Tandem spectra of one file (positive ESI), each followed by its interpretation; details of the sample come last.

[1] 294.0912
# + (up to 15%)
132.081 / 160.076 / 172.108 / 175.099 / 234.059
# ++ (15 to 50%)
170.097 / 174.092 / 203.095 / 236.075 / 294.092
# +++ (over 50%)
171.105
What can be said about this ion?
Ion C13H16N3O3S+, likely [M+H]+ of C13H15N3O3S; structure open. Estimated probability 0.98. It comes off at 652 s.
Candidates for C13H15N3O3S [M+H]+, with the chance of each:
  13% CN(C)c1cccc2c(S(=O)(=O)NNC=O)cccc12 (in silico)
  87% other
Peak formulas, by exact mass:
  132.081 C9H10N+ (C4H6N2O3S lost)
  160.076 C10H10NO+ (C3H6N2O2S lost)
  170.097 C12H12N+ (CH4N2O3S lost)
  171.105 C12H13N+•
  174.092 C11H12NO+ (C2H4N2O2S lost)
  203.095 C12H13NO2+•
  234.059 C12H12NO2S+ (CH4N2O lost)
  236.075 C12H14NO2S+ (CH2N2O lost)
  294.092 C13H16N3O3S+ (precursor)

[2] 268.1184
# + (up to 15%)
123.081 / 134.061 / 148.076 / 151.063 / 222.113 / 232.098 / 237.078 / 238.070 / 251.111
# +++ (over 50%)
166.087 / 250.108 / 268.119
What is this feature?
Ion C13H18NO5+, likely [M+H]+ of C13H17NO5; structure open. Estimated probability 0.85. It comes off at 652 s.
Peak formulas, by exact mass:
  123.081 C8H11O+ (C5H7NO4 lost)
  134.061 C8H8NO+ (C5H10O4 lost)
  148.076 C9H10NO+ (C4H8O4 lost)
  151.063 C8H9NO2+•
  166.087 C9H12NO2+ (C4H6O3 lost)
  232.098 C13H14NO3+ (2 H2O lost)
  237.078 C12H13O5+ (CH5N lost)
  250.108 C13H16NO4+ (H2O lost)
  268.119 C13H18NO5+ (precursor)

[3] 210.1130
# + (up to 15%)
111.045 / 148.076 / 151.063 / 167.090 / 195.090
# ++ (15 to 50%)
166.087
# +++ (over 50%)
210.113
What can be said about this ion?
Ion C11H16NO3+, likely [M+H]+ of C11H15NO3; structure open. Likely class: Benzene and substituted derivatives. Estimated probability 1.00. It comes off at 652 s.
Candidates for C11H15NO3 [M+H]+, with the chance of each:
  20% 2-hydroxyethyl 4-(dimethylamino)benzoate, CN(C)c1ccc(C(=O)OCCO)cc1 (in silico)
  80% other
Peak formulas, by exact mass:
  111.045 C6H7O2+ (C5H9NO lost)
  148.076 C9H10NO+ (C2H6O2 lost)
  151.063 C8H9NO2+•
  166.087 C9H12NO2+ (C2H4O lost)
  195.090 C10H13NO3+•
  210.113 C11H16NO3+ (precursor)

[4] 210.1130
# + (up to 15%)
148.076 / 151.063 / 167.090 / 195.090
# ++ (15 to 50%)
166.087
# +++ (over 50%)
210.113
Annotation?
Ion C11H16NO3+, likely [M+H]+ of C11H15NO3; structure open. Likely class: Benzene and substituted derivatives. Estimated probability 1.00. It comes off at 652 s.
Candidates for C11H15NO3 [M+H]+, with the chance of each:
  20% 2-hydroxyethyl 4-(dimethylamino)benzoate, CN(C)c1ccc(C(=O)OCCO)cc1 (in silico)
  80% other
Peak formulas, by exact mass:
  148.076 C9H10NO+ (C2H6O2 lost)
  151.063 C8H9NO2+•
  166.087 C9H12NO2+ (C2H4O lost)
  195.090 C10H13NO3+•
  210.113 C11H16NO3+ (precursor)

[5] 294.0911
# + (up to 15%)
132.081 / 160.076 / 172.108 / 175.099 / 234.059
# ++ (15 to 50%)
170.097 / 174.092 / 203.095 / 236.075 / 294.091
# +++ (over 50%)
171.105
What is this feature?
Ion C13H16N3O3S+, likely [M+H]+ of C13H15N3O3S; structure open. Likely class: Naphthalenes. Estimated probability 0.98. It comes off at 652 s.
Candidates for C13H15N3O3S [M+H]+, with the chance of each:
  13% CN(C)c1cccc2c(S(=O)(=O)NNC=O)cccc12 (in silico)
  87% other
Peak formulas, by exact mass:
  132.081 C9H10N+ (C4H6N2O3S lost)
  160.076 C10H10NO+ (C3H6N2O2S lost)
  170.097 C12H12N+ (CH4N2O3S lost)
  171.105 C12H13N+•
  174.092 C11H12NO+ (C2H4N2O2S lost)
  203.095 C12H13NO2+•
  234.059 C12H12NO2S+ (CH4N2O lost)
  236.075 C12H14NO2S+ (CH2N2O lost)
  294.091 C13H16N3O3S+ (precursor)

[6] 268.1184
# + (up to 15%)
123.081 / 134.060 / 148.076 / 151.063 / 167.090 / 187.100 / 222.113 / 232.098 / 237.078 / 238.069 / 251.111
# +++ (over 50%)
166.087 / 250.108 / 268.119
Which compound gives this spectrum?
Ion C13H18NO5+, likely [M+H]+ of C13H17NO5; structure open. Estimated probability 0.85. It comes off at 652 s.
Peak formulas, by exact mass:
  123.081 C8H11O+ (C5H7NO4 lost)
  134.060 C8H8NO+ (C5H10O4 lost)
  148.076 C9H10NO+ (C4H8O4 lost)
  151.063 C8H9NO2+•
  166.087 C9H12NO2+ (C4H6O3 lost)
  222.113 C12H16NO3+ (CH2O2 lost)
  232.098 C13H14NO3+ (2 H2O lost)
  237.078 C12H13O5+ (CH5N lost)
  250.108 C13H16NO4+ (H2O lost)
  268.119 C13H18NO5+ (precursor)

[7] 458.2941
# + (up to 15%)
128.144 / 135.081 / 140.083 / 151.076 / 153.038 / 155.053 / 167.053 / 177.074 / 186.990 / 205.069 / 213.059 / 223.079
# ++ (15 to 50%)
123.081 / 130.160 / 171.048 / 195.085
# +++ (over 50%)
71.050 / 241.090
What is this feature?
Precursor ion composition C24H44NO5S+; no structure assigned. It comes off at 653 s.
Peak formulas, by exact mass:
  71.050 C4H7O+
  123.081 C8H11O+
  128.144 C8H18N+
  130.160 C8H20N+
  135.081 C9H11O+
  151.076 C9H11O2+
  153.038 C8H9OS+
  155.053 C8H11OS+
  167.053 C9H11OS+
  171.048 C8H11O2S+
  177.074 C11H13S+
  195.085 C11H15OS+
  205.069 C12H13OS+
  213.059 C10H13O3S+
  223.079 C12H15O2S+

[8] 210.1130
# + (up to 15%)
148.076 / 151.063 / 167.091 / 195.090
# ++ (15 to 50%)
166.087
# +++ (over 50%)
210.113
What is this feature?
Ion C11H16NO3+, likely [M+H]+ of C11H15NO3; structure open. Likely class: Benzene and substituted derivatives. Estimated probability 1.00. It comes off at 653 s.
Candidates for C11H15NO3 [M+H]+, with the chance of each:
  20% 2-hydroxyethyl 4-(dimethylamino)benzoate, CN(C)c1ccc(C(=O)OCCO)cc1 (in silico)
  80% other
Peak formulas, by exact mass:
  148.076 C9H10NO+ (C2H6O2 lost)
  151.063 C8H9NO2+•
  166.087 C9H12NO2+ (C2H4O lost)
  195.090 C10H13NO3+•
  210.113 C11H16NO3+ (precursor)

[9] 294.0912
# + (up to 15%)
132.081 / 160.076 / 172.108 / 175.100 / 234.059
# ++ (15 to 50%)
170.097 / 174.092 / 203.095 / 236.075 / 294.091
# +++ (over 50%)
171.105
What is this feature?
Ion C13H16N3O3S+, likely [M+H]+ of C13H15N3O3S; structure open. Estimated probability 0.98. It comes off at 653 s.
Candidates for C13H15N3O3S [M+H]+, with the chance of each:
  13% CN(C)c1cccc2c(S(=O)(=O)NNC=O)cccc12 (in silico)
  87% other
Peak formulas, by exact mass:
  132.081 C9H10N+ (C4H6N2O3S lost)
  160.076 C10H10NO+ (C3H6N2O2S lost)
  170.097 C12H12N+ (CH4N2O3S lost)
  171.105 C12H13N+•
  174.092 C11H12NO+ (C2H4N2O2S lost)
  203.095 C12H13NO2+•
  234.059 C12H12NO2S+ (CH4N2O lost)
  236.075 C12H14NO2S+ (CH2N2O lost)
  294.091 C13H16N3O3S+ (precursor)

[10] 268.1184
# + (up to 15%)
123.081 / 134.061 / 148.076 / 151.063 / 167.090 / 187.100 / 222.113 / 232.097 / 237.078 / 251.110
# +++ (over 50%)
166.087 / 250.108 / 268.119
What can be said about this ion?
Ion C13H18NO5+, likely [M+H]+ of C13H17NO5; structure open. Estimated probability 0.85. It comes off at 653 s.
Peak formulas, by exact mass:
  123.081 C8H11O+ (C5H7NO4 lost)
  134.061 C8H8NO+ (C5H10O4 lost)
  148.076 C9H10NO+ (C4H8O4 lost)
  151.063 C8H9NO2+•
  166.087 C9H12NO2+ (C4H6O3 lost)
  222.113 C12H16NO3+ (CH2O2 lost)
  237.078 C12H13O5+ (CH5N lost)
  250.108 C13H16NO4+ (H2O lost)
  268.119 C13H18NO5+ (precursor)

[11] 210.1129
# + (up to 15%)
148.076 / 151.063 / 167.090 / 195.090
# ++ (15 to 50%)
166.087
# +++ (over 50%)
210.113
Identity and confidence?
Ion C11H16NO3+, likely [M+H]+ of C11H15NO3; structure open. Estimated probability 1.00. It comes off at 654 s.
Candidates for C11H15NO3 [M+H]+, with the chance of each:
  20% 2-hydroxyethyl 4-(dimethylamino)benzoate, CN(C)c1ccc(C(=O)OCCO)cc1 (in silico)
  80% other
Peak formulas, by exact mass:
  148.076 C9H10NO+ (C2H6O2 lost)
  151.063 C8H9NO2+•
  166.087 C9H12NO2+ (C2H4O lost)
  195.090 C10H13NO3+•
  210.113 C11H16NO3+ (precursor)

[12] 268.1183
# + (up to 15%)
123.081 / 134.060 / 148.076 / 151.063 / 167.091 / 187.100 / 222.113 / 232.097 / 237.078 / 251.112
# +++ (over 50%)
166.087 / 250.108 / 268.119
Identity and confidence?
Ion C13H18NO5+, likely [M+H]+ of C13H17NO5; structure open. Estimated probability 0.85. It comes off at 654 s.
Peak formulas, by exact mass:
  123.081 C8H11O+ (C5H7NO4 lost)
  134.060 C8H8NO+ (C5H10O4 lost)
  148.076 C9H10NO+ (C4H8O4 lost)
  151.063 C8H9NO2+•
  166.087 C9H12NO2+ (C4H6O3 lost)
  232.097 C13H14NO3+ (2 H2O lost)
  237.078 C12H13O5+ (CH5N lost)
  250.108 C13H16NO4+ (H2O lost)
  268.119 C13H18NO5+ (precursor)

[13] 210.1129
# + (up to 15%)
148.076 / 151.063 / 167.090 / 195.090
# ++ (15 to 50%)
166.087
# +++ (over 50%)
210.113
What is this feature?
Ion C11H16NO3+, likely [M+H]+ of C11H15NO3; structure open. Estimated probability 1.00. It comes off at 654 s.
Candidates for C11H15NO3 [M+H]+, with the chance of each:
  20% 2-hydroxyethyl 4-(dimethylamino)benzoate, CN(C)c1ccc(C(=O)OCCO)cc1 (in silico)
  80% other
Peak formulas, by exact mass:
  148.076 C9H10NO+ (C2H6O2 lost)
  151.063 C8H9NO2+•
  166.087 C9H12NO2+ (C2H4O lost)
  195.090 C10H13NO3+•
  210.113 C11H16NO3+ (precursor)

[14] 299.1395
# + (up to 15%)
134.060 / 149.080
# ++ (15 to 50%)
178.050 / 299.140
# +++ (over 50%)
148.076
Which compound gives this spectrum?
Ion C17H19N2O3+, likely [M+H]+ of C17H18N2O3; structure open. Estimated probability 1.00. It comes off at 654 s.
Peak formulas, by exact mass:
  134.060 C8H8NO+ (C9H11NO2 lost)
  148.076 C9H10NO+ (C8H9NO2 lost)
  178.050 C9H8NO3+ (C8H11N lost)
  299.140 C17H19N2O3+ (precursor)

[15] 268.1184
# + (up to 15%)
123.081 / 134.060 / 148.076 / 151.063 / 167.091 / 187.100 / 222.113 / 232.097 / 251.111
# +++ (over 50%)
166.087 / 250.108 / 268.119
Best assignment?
Ion C13H18NO5+, likely [M+H]+ of C13H17NO5; structure open. Estimated probability 0.85. It comes off at 654 s.
Peak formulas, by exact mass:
  123.081 C8H11O+ (C5H7NO4 lost)
  134.060 C8H8NO+ (C5H10O4 lost)
  148.076 C9H10NO+ (C4H8O4 lost)
  151.063 C8H9NO2+•
  166.087 C9H12NO2+ (C4H6O3 lost)
  187.100 C12H13NO+•
  222.113 C12H16NO3+ (CH2O2 lost)
  232.097 C13H14NO3+ (2 H2O lost)
  250.108 C13H16NO4+ (H2O lost)
  268.119 C13H18NO5+ (precursor)

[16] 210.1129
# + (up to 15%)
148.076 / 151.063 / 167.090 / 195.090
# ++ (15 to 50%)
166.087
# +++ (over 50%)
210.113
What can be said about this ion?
Ion C11H16NO3+, likely [M+H]+ of C11H15NO3; structure open. Likely class: Benzene and substituted derivatives. Estimated probability 1.00. It comes off at 655 s.
Candidates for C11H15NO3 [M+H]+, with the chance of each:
  20% 2-hydroxyethyl 4-(dimethylamino)benzoate, CN(C)c1ccc(C(=O)OCCO)cc1 (in silico)
  80% other
Peak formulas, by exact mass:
  148.076 C9H10NO+ (C2H6O2 lost)
  151.063 C8H9NO2+•
  166.087 C9H12NO2+ (C2H4O lost)
  195.090 C10H13NO3+•
  210.113 C11H16NO3+ (precursor)

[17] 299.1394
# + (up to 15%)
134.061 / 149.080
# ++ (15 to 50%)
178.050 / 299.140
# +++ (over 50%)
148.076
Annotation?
Ion C17H19N2O3+, likely [M+H]+ of C17H18N2O3; structure open. Estimated probability 1.00. It comes off at 655 s.
Peak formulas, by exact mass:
  134.061 C8H8NO+ (C9H11NO2 lost)
  148.076 C9H10NO+ (C8H9NO2 lost)
  178.050 C9H8NO3+ (C8H11N lost)
  299.140 C17H19N2O3+ (precursor)

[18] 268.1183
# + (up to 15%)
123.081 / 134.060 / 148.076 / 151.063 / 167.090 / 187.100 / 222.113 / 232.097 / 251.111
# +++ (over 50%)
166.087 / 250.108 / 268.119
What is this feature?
Ion C13H18NO5+, likely [M+H]+ of C13H17NO5; structure open. Estimated probability 0.85. It comes off at 655 s.
Peak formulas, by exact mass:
  123.081 C8H11O+ (C5H7NO4 lost)
  134.060 C8H8NO+ (C5H10O4 lost)
  148.076 C9H10NO+ (C4H8O4 lost)
  151.063 C8H9NO2+•
  166.087 C9H12NO2+ (C4H6O3 lost)
  187.100 C12H13NO+•
  222.113 C12H16NO3+ (CH2O2 lost)
  250.108 C13H16NO4+ (H2O lost)
  268.119 C13H18NO5+ (precursor)

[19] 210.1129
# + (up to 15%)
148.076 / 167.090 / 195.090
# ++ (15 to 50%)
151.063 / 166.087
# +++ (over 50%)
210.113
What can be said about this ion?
Ion C11H16NO3+, likely [M+H]+ of C11H15NO3; structure open. Estimated probability 1.00. It comes off at 656 s.
Candidates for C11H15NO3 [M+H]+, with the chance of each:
  20% 2-hydroxyethyl 4-(dimethylamino)benzoate, CN(C)c1ccc(C(=O)OCCO)cc1 (in silico)
  80% other
Peak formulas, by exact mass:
  148.076 C9H10NO+ (C2H6O2 lost)
  151.063 C8H9NO2+•
  166.087 C9H12NO2+ (C2H4O lost)
  195.090 C10H13NO3+•
  210.113 C11H16NO3+ (precursor)

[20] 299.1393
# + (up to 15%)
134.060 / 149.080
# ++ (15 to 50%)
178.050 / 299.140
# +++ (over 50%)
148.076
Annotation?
Ion C17H19N2O3+, likely [M+H]+ of C17H18N2O3; structure open. Estimated probability 1.00. It comes off at 656 s.
Peak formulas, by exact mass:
  134.060 C8H8NO+ (C9H11NO2 lost)
  148.076 C9H10NO+ (C8H9NO2 lost)
  178.050 C9H8NO3+ (C8H11N lost)
  299.140 C17H19N2O3+ (precursor)

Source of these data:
Source given for the study: environmental samples
Method: hydroxyl derivatization
Material: fracking fluid
Study: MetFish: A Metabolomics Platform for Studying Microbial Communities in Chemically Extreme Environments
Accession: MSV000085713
